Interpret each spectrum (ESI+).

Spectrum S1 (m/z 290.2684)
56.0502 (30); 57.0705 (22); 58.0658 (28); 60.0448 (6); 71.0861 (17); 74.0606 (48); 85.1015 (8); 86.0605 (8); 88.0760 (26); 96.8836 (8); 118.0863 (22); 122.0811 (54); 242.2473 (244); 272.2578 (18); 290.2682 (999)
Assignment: Likely formula C16H35NO3 ([M+H]+, ion C16H36NO3+). Class: Organonitrogen compounds. Estimated probability 0.90. Energy setting: 25.
Chance of each structure for C16H35NO3 [M+H]+: N,N-bis(2-hydroxyethyl)dodecan-1-amine oxide, CCCCCCCCCCCC[N+]([O-])(CCO)CCO: 49%; none of these: 51%
Annotated peaks: 56.0502 = C3H6N+; 57.0705 = C4H9+; 58.0658 = C3H8N+; 71.0861 = C5H11+; 74.0606 = C3H8NO+; 88.0760 = C4H10NO+; 118.0863 = C5H12NO2+; 122.0811 = C4H12NO3+; 242.2473 = C15H32NO+ loss of CH4O2; 272.2578 = C16H34NO2+ loss of H2O; 290.2682 = C16H36NO3+ (precursor)

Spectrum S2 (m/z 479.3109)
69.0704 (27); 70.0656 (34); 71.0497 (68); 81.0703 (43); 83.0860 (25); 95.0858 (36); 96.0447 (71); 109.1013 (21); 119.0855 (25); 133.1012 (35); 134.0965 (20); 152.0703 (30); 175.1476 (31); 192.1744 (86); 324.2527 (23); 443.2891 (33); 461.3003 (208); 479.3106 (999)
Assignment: The ion is C26H43N2O6+. Estimated probability 0.90. Energy setting: 25.
Annotated peaks: 69.0704 = C5H9+; 70.0656 = C4H8N+; 71.0497 = C4H7O+; 81.0703 = C6H9+; 83.0860 = C6H11+; 95.0858 = C7H11+; 96.0447 = C5H6NO+; 109.1013 = C8H13+; 119.0855 = C9H11+; 133.1012 = C10H13+; 134.0965 = C9H12N+; 152.0703 = C8H10NO2+; 175.1476 = C13H19+; 192.1744 = C13H22N+; 324.2527 = C19H34NO3+; 443.2891 = C26H39N2O4+ loss of 2 H2O; 461.3003 = C26H41N2O5+ loss of H2O; 479.3106 = C26H43N2O6+ (precursor)

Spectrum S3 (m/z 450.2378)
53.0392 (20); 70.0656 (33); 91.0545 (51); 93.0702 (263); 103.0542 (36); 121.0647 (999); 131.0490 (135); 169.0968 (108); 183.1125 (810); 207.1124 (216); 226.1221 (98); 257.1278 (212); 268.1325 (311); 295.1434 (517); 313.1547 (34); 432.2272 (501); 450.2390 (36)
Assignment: Likely formula C26H31N3O4 ([M+H]+, ion C26H32N3O4+). Estimated probability 0.87. Energy setting: 25.
Annotated peaks: 91.0545 = C7H7+; 93.0702 = C7H9+; 121.0647 = C8H9O+; 131.0490 = C9H7O+; 169.0968 = C8H13N2O2+; 183.1125 = C9H15N2O2+; 207.1124 = C11H15N2O2+; 226.1221 = C15H16NO+; 257.1278 = C15H17N2O2+; 268.1325 = C17H18NO2+; 295.1434 = C18H19N2O2+; 432.2272 = C26H30N3O3+ loss of H2O; 450.2390 = C26H32N3O4+ (precursor)

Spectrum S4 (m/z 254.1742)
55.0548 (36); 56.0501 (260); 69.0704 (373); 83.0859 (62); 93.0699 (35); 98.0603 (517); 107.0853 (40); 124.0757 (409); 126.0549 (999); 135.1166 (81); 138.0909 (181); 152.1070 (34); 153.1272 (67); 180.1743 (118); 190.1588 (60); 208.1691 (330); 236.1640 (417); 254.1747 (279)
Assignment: The ion is C14H24NO3+. Estimated probability 0.95. Energy setting: 25.
Annotated peaks: 56.0501 = C3H6N+; 69.0704 = C5H9+; 83.0859 = C6H11+; 98.0603 = C5H8NO+; 124.0757 = C7H10NO+; 126.0549 = C6H8NO2+; 135.1166 = C10H15+; 138.0909 = C8H12NO+; 153.1272 = C10H17O+; 180.1743 = C12H22N+ loss of C2H2O3; 190.1588 = C13H20N+ loss of CH2O2 + H2O; 208.1691 = C13H22NO+ loss of CH2O2; 236.1640 = C14H22NO2+ loss of H2O; 254.1747 = C14H24NO3+ (precursor)

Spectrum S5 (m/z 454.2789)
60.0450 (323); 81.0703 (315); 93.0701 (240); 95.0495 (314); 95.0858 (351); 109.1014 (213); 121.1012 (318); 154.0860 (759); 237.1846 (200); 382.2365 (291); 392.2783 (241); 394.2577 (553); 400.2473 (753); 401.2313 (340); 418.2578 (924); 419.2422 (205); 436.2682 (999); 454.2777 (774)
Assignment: The ion is C24H40NO7+. Estimated probability 0.94. Energy setting: 25.
Annotated peaks: 60.0450 = C2H6NO+; 81.0703 = C6H9+; 93.0701 = C7H9+; 95.0495 = C6H7O+; 95.0858 = C7H11+; 109.1014 = C8H13+; 121.1012 = C9H13+; 154.0860 = C8H12NO2+; 237.1846 = C15H25O2+; 382.2365 = C24H32NO3+ loss of H8O4; 392.2783 = C23H38NO4+ loss of CH2O3; 394.2577 = C22H36NO5+ loss of C2H4O2; 400.2473 = C24H34NO4+ loss of 3 H2O; 401.2313 = C24H33O5+ loss of 2 H2O + NH3; 418.2578 = C24H36NO5+ loss of 2 H2O; 419.2422 = C24H35O6+ loss of H2O + NH3; 436.2682 = C24H38NO6+ loss of H2O; 454.2777 = C24H40NO7+ (precursor)
